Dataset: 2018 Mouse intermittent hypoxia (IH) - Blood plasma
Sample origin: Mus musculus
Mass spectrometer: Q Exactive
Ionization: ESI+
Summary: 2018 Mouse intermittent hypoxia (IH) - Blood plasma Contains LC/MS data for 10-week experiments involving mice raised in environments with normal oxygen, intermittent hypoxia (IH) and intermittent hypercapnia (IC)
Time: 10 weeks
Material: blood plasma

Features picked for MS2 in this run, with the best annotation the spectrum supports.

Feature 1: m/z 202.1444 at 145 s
79.054 (5, C6H7+), 93.070 (7, C7H9+), 105.070 (5, C8H9+ loss of C2H11NO3), 107.086 (27, C8H11+ loss of C2H9NO3), 109.065 (4, C7H9O+ loss of C3H11NO2), 121.101 (15, C9H13+ loss of CH7NO3), 125.096 (12, C8H13O+ loss of C2H7NO2), 131.086 (11, C10H11+ loss of H9NO3), 149.096 (87, C10H13O+ loss of 2 H2O + NH3), 150.100 (10), 167.107 (100, C10H15O2+ loss of H2O + NH3), 168.110 (13), 185.118 (26)
Result: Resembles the [M+NH4]+ spectrum of a known compound (CC(C)(O)C1CC=C(CCO)C(O)C1, m/z 218.1751); the precursor differs by -CH4. So [M+NH4]+ of C10H16O3. The scaffold is a hypothesis.

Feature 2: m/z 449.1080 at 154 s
107.049 (13, C7H7O+), 123.044 (22, C7H7O2+), 151.039 (7, C8H7O3+), 179.034 (16, C9H7O4+), 255.065 (9, C15H11O4+), 273.076 (100, C15H13O5+), 274.079 (18)
Result: Composition C21H21O11+; not identified further. Confidence 0.99.

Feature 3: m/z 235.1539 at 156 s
101.060 (100, C5H9O2+), 102.055 (5), 102.063 (5), 159.065 (23), 217.142 (4)
Result: Likely formula C11H22O5 ([M+H]+, ion C11H23O5+). Confidence 0.91.

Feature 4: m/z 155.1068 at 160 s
58.066 (8), 67.055 (35, C5H7+ loss of C4H8O2), 69.070 (4, C5H9+ loss of C4H6O2), 71.049 (4, C4H7O+ loss of C5H8O), 72.937 (13), 81.070 (6, C6H9+ loss of C3H6O2), 83.049 (4, C5H7O+ loss of C4H8O), 90.948 (4), 95.086 (15, C7H11+ loss of C2H4O2), 97.065 (6, C6H9O+ loss of C3H6O), 98.984 (11), 109.101 (100, C8H13+ loss of CH2O2), 110.105 (7), 113.964 (28), 114.055 (5), 131.975 (12), 137.097 (5, C9H13O+ loss of H2O), 155.107 (13, precursor)
Result: Composition C9H15O2+; not identified further. Confidence 1.00.

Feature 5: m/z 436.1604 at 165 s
73.029 (8, C3H5O2+), 85.029 (16, C4H5O2+), 89.060 (20, C4H9O2+), 107.049 (68, C7H7O+), 113.023 (10, C5H5O3+), 123.044 (92, C7H7O2+), 124.048 (6), 131.034 (7, C5H7O4+), 133.065 (40, C9H9O+), 133.086 (11, C6H13O3+), 134.069 (5), 141.019 (23, C6H5O4+), 147.044 (15, C9H7O2+), 159.029 (10, C6H7O5+), 165.055 (7, C9H9O3+), 243.102 (100, C15H15O3+), 244.105 (19), 255.101 (5, C16H15O3+), 267.102 (6, C17H15O3+), 308.105 (19, C19H16O4+•), 309.109 (6), 383.113 (5, C21H19O7+ loss of 2 H2O + NH3)
Result: Likely formula C21H22O9 ([M+NH4]+, ion C21H26NO9+). Class: Isoflavonoids. Confidence 0.97.
Structure candidates for C21H22O9 [M+NH4]+, most likely first: Equol 7-O-glucuronide, O=C(O)C1OC(Oc2ccc3c(c2)OCC(c2ccc(O)cc2)C3)C(O)C(O)C1O, p=0.27 | Equol 4'-O-glucuronide, O=C(O)C1OC(Oc2ccc(C3COc4cc(O)ccc4C3)cc2)C(O)C(O)C1O, p=0.09 | none of these, p=0.64

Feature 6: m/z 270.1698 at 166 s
57.070 (5, C4H9+), 67.055 (8, C5H7+), 76.040 (100, C2H6NO2+), 79.054 (13, C6H7+), 81.070 (22, C6H9+), 83.049 (6, C5H7O+), 93.070 (30, C7H9+), 95.086 (14, C7H11+), 97.065 (13, C6H9O+), 105.070 (7, C8H9+), 107.086 (34, C8H11+), 109.101 (6, C8H13+), 110.060 (5, C6H8NO+), 115.037 (14), 123.081 (6, C8H11O+), 125.060 (4, C7H9O2+), 130.087 (6, C6H12NO2+), 133.102 (42, C10H13+), 135.003 (13), 135.081 (6, C9H11O+), 135.117 (67, C10H15+), 136.121 (5), 149.133 (41, C11H17+), 150.136 (7), 151.112 (54, C10H15O+), 153.128 (37, C10H17O+), 159.117 (12, C12H15+), 177.128 (51, C12H17O+ loss of C2H7NO3), 178.131 (5), 179.107 (42, C11H15O2+ loss of C3H9NO2), 195.139 (7, C12H19O2+ loss of C2H5NO2), 206.154 (6, C13H20NO+ loss of CH2O2 + H2O), 235.133 (13, C14H19O3+ loss of H2O + NH3), 252.159 (38, C14H22NO3+ loss of H2O), 254.139 (6, C13H20NO4+ loss of CH4), 270.170 (31, precursor)
Result: Composition C14H24NO4+; not identified further. Confidence 1.00.
Structure candidates for C14H23NO4 [M+H]+, most likely first: CCCCCC1C(=O)CCC1CC(=O)NCC(=O)O (in silico), p=0.13 | none of these, p=0.87

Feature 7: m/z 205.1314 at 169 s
116.053 (4), 146.060 (7), 147.081 (4), 178.121 (75, C9H17NNaO+ loss of HCN), 179.124 (7), 205.132 (100, precursor)
Result: Composition C10H18N2NaO+; not identified further. Confidence 0.94.

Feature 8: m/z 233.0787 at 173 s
55.050 (2), 55.900 (2), 59.050 (4, C3H7O+), 79.054 (2, C6H7+), 81.034 (2, C5H5O+), 81.070 (3, C6H9+), 88.002 (2), 93.070 (4, C7H9+), 95.049 (3, C6H7O+), 95.086 (8, C7H11+), 102.055 (9), 105.070 (4, C8H9+), 121.102 (2, C9H13+), 123.081 (11, C8H11O+), 133.102 (2), 135.117 (2), 151.076 (38, C9H11O2+ loss of C2H3NaO2), 183.102 (3), 188.107 (4), 204.861 (3), 215.155 (3), 233.079 (100, precursor)
Result: Likely formula C11H14O4 ([M+Na]+, ion C11H14NaO4+). Confidence 0.91.
Structure candidates for C11H14O4 [M+Na]+, most likely first: COc1ccc(CCC(=O)O)cc1OC, p=0.15 | none of these, p=0.85
